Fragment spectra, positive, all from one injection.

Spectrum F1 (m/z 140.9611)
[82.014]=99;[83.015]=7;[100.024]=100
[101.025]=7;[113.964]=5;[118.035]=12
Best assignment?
Unknown. Elutes at 1.1 min.

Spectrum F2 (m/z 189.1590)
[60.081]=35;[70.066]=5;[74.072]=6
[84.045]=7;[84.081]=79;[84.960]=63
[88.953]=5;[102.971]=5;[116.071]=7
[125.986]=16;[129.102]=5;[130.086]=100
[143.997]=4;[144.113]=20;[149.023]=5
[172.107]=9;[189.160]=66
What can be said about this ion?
The ion is C9H21N2O2+. Likely class: Carboxylic acids and derivatives. Estimated probability 1.00. Elutes at 1.1 min.
Fragment ions: 189.160 C9H21N2O2+ (precursor); 130.086 C6H12NO2+ (loss of C3H9N); 129.102 C6H13N2O+ (loss of C3H8O); 116.071 C5H10NO2+ (loss of C4H11N); 84.081 C5H10N+; 84.045 C4H6NO+; 70.066 C4H8N+; 60.081 C3H10N+

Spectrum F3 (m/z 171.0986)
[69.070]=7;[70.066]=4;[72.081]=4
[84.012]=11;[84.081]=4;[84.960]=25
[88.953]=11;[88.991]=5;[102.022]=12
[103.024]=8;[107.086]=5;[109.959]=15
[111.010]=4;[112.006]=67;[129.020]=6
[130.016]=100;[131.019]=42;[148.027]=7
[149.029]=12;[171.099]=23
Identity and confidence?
Unassigned. Elutes at 1.2 min.

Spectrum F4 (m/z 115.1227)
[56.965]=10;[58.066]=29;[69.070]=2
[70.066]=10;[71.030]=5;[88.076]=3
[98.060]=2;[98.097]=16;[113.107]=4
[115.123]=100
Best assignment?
The ion is C6H15N2+. Estimated probability 1.00. Elutes at 1.3 min.
Fragment ions: 115.123 C6H15N2+ (precursor); 98.097 C6H12N+ (loss of NH3); 70.066 C4H8N+ (loss of C2H7N); 69.070 C5H9+ (loss of CH6N2); 58.066 C3H8N+ (loss of C3H7N)

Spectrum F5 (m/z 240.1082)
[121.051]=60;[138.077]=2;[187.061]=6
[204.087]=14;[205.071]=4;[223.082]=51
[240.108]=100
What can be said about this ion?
Likely formula C9H13N5O3 ([M+H]+, ion C9H14N5O3+). Likely class: Imidazopyrimidines. Estimated probability 0.98. Elutes at 1.3 min.
Fragment ions: 240.108 C9H14N5O3+ (precursor); 223.082 C9H11N4O3+ (loss of NH3); 205.071 C9H9N4O2+ (loss of H2O + NH3); 204.087 C9H10N5O+ (loss of 2 H2O); 187.061 C9H7N4O+ (loss of 2 H2O + NH3); 138.077 C5H8N5+; 121.051 C5H5N4+

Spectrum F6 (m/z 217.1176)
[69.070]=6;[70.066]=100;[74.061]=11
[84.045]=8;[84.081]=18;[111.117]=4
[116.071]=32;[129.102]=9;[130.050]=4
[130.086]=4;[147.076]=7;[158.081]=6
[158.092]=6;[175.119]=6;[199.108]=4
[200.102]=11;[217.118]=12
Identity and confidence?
Likely formula C9H16N2O4 ([M+H]+, ion C9H17N2O4+). Estimated probability 0.97. Elutes at 1.4 min.
Fragment ions: 217.118 C9H17N2O4+ (precursor); 199.108 C9H15N2O3+ (loss of H2O); 158.081 C7H12NO3+ (loss of C2H5NO); 147.076 C5H11N2O3+ (loss of C4H6O); 130.086 C6H12NO2+ (loss of C3H5NO2); 130.050 C5H8NO3+ (loss of C4H9NO); 129.102 C6H13N2O+ (loss of C3H4O3); 116.071 C5H10NO2+; 111.117 C8H15+; 84.081 C5H10N+; 84.045 C4H6NO+; 74.061 C3H8NO+; 70.066 C4H8N+; 69.070 C5H9+

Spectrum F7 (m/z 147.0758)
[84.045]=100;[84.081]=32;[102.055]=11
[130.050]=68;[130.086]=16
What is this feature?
Putatively Glutamine (C5H10N2O3, [M+H]+): N=C(O)CCC(N)C(=O)O. Belongs to Organic acids and derivatives > Carboxylic acids and derivatives. Elutes at 1.4 min.
Fragment ions: 130.050 C5H8NO3+ (loss of NH3); 102.055 C4H8NO2+ (loss of CH3NO); 84.045 C4H6NO+ (loss of CH5NO2)

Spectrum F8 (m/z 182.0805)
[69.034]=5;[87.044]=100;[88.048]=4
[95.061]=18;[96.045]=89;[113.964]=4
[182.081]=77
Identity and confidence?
The ion is C9H12NO3+. Estimated probability 0.98. Elutes at 1.4 min.
Ranked candidates for C9H11NO3 [M+H]+: 4-(4-oxo-1-pyridinyl)butanoic acid, O=C(O)CCCn1ccc(=O)cc1 (37%); O=C([O-])CCC[n+]1cccc(O)c1 (in silico) (3%); not listed (60%)
Fragment ions: 182.081 C9H12NO3+ (precursor); 96.045 C5H6NO+ (loss of C4H6O2); 87.044 C4H7O2+ (loss of C5H5NO); 69.034 C4H5O+

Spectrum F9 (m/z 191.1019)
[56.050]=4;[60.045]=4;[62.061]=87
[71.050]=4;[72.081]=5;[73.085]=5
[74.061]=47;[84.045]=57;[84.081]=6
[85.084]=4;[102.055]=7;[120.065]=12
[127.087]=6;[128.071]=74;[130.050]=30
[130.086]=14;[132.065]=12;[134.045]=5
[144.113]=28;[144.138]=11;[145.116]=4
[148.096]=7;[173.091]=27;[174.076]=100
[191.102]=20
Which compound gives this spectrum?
Likely formula C7H14N2O4 ([M+H]+, ion C7H15N2O4+). Estimated probability 0.91. Elutes at 1.4 min.
Fragment ions: 191.102 C7H15N2O4+ (precursor); 174.076 C7H12NO4+ (loss of NH3); 173.091 C7H13N2O3+ (loss of H2O); 148.096 C6H14NO3+ (loss of HNCO); 134.045 C4H8NO4+ (loss of C3H7N); 132.065 C5H10NO3+ (loss of C2H5NO); 130.086 C6H12NO2+ (loss of CH3NO2); 130.050 C5H8NO3+ (loss of C2H7NO); 128.071 C6H10NO2+ (loss of CH5NO2); 127.087 C6H11N2O+ (loss of CH2O2 + H2O); 120.065 C4H10NO3+ (loss of C3H5NO); 102.055 C4H8NO2+ (loss of C3H7NO2); 84.081 C5H10N+; 84.045 C4H6NO+; 74.061 C3H8NO+; 72.081 C4H10N+; 71.050 C4H7O+; 62.061 C2H8NO+; 60.045 C2H6NO+; 56.050 C3H6N+

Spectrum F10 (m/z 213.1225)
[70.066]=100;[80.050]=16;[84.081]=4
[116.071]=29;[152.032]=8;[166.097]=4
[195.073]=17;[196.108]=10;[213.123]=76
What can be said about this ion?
Likely formula C10H16N2O3 ([M+H]+, ion C10H17N2O3+). Likely class: Carboxylic acids and derivatives. Estimated probability 0.97. Elutes at 1.4 min.
Ranked candidates for C10H16N2O3 [M+H]+: Pro-Pro, O=C(O)C1CCCN1C(=O)C1CCCN1 (39%); not listed (61%)
Fragment ions: 213.123 C10H17N2O3+ (precursor); 116.071 C5H10NO2+ (loss of C5H7NO); 84.081 C5H10N+; 80.050 C5H6N+; 70.066 C4H8N+

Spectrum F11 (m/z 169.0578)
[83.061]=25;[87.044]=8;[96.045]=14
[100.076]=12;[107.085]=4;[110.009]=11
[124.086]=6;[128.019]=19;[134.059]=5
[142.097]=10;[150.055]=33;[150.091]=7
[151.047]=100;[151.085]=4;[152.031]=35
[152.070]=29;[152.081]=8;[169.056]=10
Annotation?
Likely formula C5H10N2O3 ([M+Na]+, ion C5H10N2NaO3+). Likely class: Carboxylic acids and derivatives. Estimated probability 0.90. Elutes at 1.4 min.
Ranked candidates for C5H10N2O3 [M+Na]+: Glutamine, NC(=O)CCC(N)C(=O)O (35%); not listed (65%)
Fragment ions: 169.056 C5H10N2NaO3+ (precursor); 152.031 C5H7NNaO3+ (loss of NH3); 151.047 C5H8N2NaO2+ (loss of H2O); 100.076 C5H10NO+ (loss of NNaO2); 96.045 C5H6NO+ (loss of H4NNaO2); 87.044 C4H7O2+ (loss of CH3N2NaO); 83.061 C4H7N2+ (loss of CH3NaO3)

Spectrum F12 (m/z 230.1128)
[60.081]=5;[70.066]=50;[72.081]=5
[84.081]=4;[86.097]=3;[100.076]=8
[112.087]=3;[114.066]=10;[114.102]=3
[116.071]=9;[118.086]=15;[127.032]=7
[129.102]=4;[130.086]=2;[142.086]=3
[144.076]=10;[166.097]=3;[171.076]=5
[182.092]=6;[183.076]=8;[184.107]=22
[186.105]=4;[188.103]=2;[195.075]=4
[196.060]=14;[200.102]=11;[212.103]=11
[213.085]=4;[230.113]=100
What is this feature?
Likely formula C9H15N3O4 ([M+H]+, ion C9H16N3O4+). Estimated probability 0.91. Elutes at 1.4 min.
Ranked candidates for C9H15N3O4 [M+H]+: asparagylproline, NC(=O)CC(N)C(=O)N1CCCC1C(=O)O (16%); not listed (84%)
Fragment ions: 230.113 C9H16N3O4+ (precursor); 212.103 C9H14N3O3+ (loss of H2O); 200.102 C8H14N3O3+ (loss of CH2O); 195.075 C9H11N2O3+ (loss of H2O + NH3); 188.103 C7H14N3O3+ (loss of C2H2O); 184.107 C8H14N3O2+ (loss of CH2O2); 183.076 C8H11N2O3+ (loss of CH5NO); 182.092 C8H12N3O2+ (loss of CH4O2); 171.076 C7H11N2O3+ (loss of C2H5NO); 166.097 C8H12N3O+ (loss of CH2O2 + H2O); 144.076 C5H10N3O2+ (loss of C4H6O2); 142.086 C7H12NO2+ (loss of C2H4N2O2); 130.086 C6H12NO2+; 129.102 C6H13N2O+; 118.086 C5H12NO2+; 116.071 C5H10NO2+; 114.102 C5H12N3+; 114.066 C4H8N3O+; 112.087 C5H10N3+; 100.076 C5H10NO+; 86.097 C5H12N+; 84.081 C5H10N+; 72.081 C4H10N+; 70.066 C4H8N+; 60.081 C3H10N+

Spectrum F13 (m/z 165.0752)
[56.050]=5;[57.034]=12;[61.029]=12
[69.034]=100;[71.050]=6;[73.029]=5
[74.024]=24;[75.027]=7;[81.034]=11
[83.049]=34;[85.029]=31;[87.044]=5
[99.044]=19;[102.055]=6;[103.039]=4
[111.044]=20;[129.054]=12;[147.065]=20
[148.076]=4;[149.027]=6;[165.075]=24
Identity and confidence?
The ion is C6H13O5+. Likely class: Organooxygen compounds. Estimated probability 1.00. Elutes at 1.4 min.
Ranked candidates: Mannitol, OCC(O)C(O)C(O)C(O)CO as [M+H-H2O]+ (30%); 1,5-anhydro-glucitol, OCC1OCC(O)C(O)C1O as [M+H]+ (8%); 2-(hydroxymethyl)pentane-1,2,3,4,5-pentol, OCC(O)C(O)C(O)(CO)CO as [M+H-H2O]+ (4%); OCC(O)C(O)C(O)CC(O)O as [M+H-H2O]+ (in silico) (3%); not listed (55%)
Fragment ions: 165.075 C6H13O5+ (precursor); 147.065 C6H11O4+ (loss of H2O); 129.054 C6H9O3+ (loss of 2 H2O); 111.044 C6H7O2+ (loss of 3 H2O); 103.039 C4H7O3+ (loss of C2H6O2); 99.044 C5H7O2+ (loss of CH6O3); 87.044 C4H7O2+ (loss of C2H6O3); 85.029 C4H5O2+ (loss of C2H8O3); 83.049 C5H7O+ (loss of CH6O4); 81.034 C5H5O+ (loss of CH8O4); 73.029 C3H5O2+ (loss of C3H8O3); 71.050 C4H7O+ (loss of C2H6O4); 69.034 C4H5O+ (loss of C2H8O4); 61.029 C2H5O2+; 57.034 C3H5O+

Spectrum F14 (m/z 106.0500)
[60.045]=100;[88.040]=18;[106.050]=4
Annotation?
Best structure, with high confidence: SERINE, NC(CO)C(=O)O (C3H7NO3, [M+H]+). Likely class: Carboxylic acids and derivatives. Estimated probability 0.92. Elutes at 1.5 min.
Ranked candidates for C3H7NO3 [M+H]+: SERINE, NC(CO)C(=O)O (92%); not listed (8%)
Fragment ions: 106.050 C3H8NO3+ (precursor); 88.040 C3H6NO2+ (loss of H2O); 60.045 C2H6NO+ (loss of CH2O2)

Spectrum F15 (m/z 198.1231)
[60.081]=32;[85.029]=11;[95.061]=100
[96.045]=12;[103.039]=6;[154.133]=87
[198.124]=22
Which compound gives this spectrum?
The ion is C9H16N3O2+. Likely class: Carboxylic acids and derivatives. Estimated probability 1.00. Elutes at 1.5 min.
Fragment ions: 198.124 C9H16N3O2+ (precursor); 154.133 C8H16N3+ (loss of CO2); 96.045 C5H6NO+; 95.061 C5H7N2+; 85.029 C4H5O2+; 60.081 C3H10N+

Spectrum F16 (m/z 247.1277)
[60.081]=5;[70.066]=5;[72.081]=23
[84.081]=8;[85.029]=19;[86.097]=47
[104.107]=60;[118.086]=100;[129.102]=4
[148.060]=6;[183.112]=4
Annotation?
Likely formula C10H18N2O5 ([M+H]+, ion C10H19N2O5+). Estimated probability 0.99. Elutes at 1.5 min.
Fragment ions: 183.112 C9H15N2O2+ (loss of CH2O2 + H2O); 148.060 C5H10NO4+ (loss of C5H9NO); 129.102 C6H13N2O+; 118.086 C5H12NO2+; 104.107 C5H14NO+; 86.097 C5H12N+; 85.029 C4H5O2+; 84.081 C5H10N+; 72.081 C4H10N+; 70.066 C4H8N+; 60.081 C3H10N+

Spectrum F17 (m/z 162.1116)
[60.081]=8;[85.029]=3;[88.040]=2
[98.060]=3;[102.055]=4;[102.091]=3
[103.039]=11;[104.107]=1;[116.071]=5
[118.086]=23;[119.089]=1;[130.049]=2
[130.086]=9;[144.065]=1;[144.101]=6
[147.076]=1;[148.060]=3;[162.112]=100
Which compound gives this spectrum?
The ion is C7H16NO3+. Estimated probability 1.00. Elutes at 1.5 min.
Fragment ions: 162.112 C7H16NO3+ (precursor); 144.101 C7H14NO2+ (loss of H2O); 130.086 C6H12NO2+ (loss of CH4O); 118.086 C5H12NO2+ (loss of C2H4O); 116.071 C5H10NO2+ (loss of C2H6O); 104.107 C5H14NO+ (loss of C2H2O2); 103.039 C4H7O3+ (loss of C3H9N); 102.091 C5H12NO+ (loss of C2H4O2); 102.055 C4H8NO2+ (loss of C3H8O); 98.060 C5H8NO+ (loss of C2H8O2); 88.040 C3H6NO2+ (loss of C4H10O); 85.029 C4H5O2+ (loss of C3H11NO); 60.081 C3H10N+

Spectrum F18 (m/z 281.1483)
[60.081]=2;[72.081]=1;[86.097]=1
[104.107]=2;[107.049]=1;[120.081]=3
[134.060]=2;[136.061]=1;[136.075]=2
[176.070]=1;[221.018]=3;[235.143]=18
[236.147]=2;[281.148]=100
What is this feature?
The ion is C14H21N2O4+. Likely class: Carboxylic acids and derivatives. Estimated probability 1.00. Elutes at 1.6 min.
Ranked candidates for C14H21N2O4 [M]+: C[N+](C)(C)CC(=O)NC(Cc1ccc(O)cc1)C(=O)O (30%); not listed (70%)
Fragment ions: 281.148 C14H21N2O4+ (precursor); 235.143 C13H19N2O2+ (loss of CH2O2); 176.070 C10H10NO2+; 136.075 C8H10NO+; 134.060 C8H8NO+; 120.081 C8H10N+; 107.049 C7H7O+; 104.107 C5H14NO+; 86.097 C5H12N+; 72.081 C4H10N+; 60.081 C3H10N+

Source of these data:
Listed for the study as a whole: Bacteria, Fungi
Instrument: Q Exactive Plus
Setting: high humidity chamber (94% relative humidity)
Material: building material coupon swab
Data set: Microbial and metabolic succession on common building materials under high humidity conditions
Keywords: metabolomics, built environment
Accession: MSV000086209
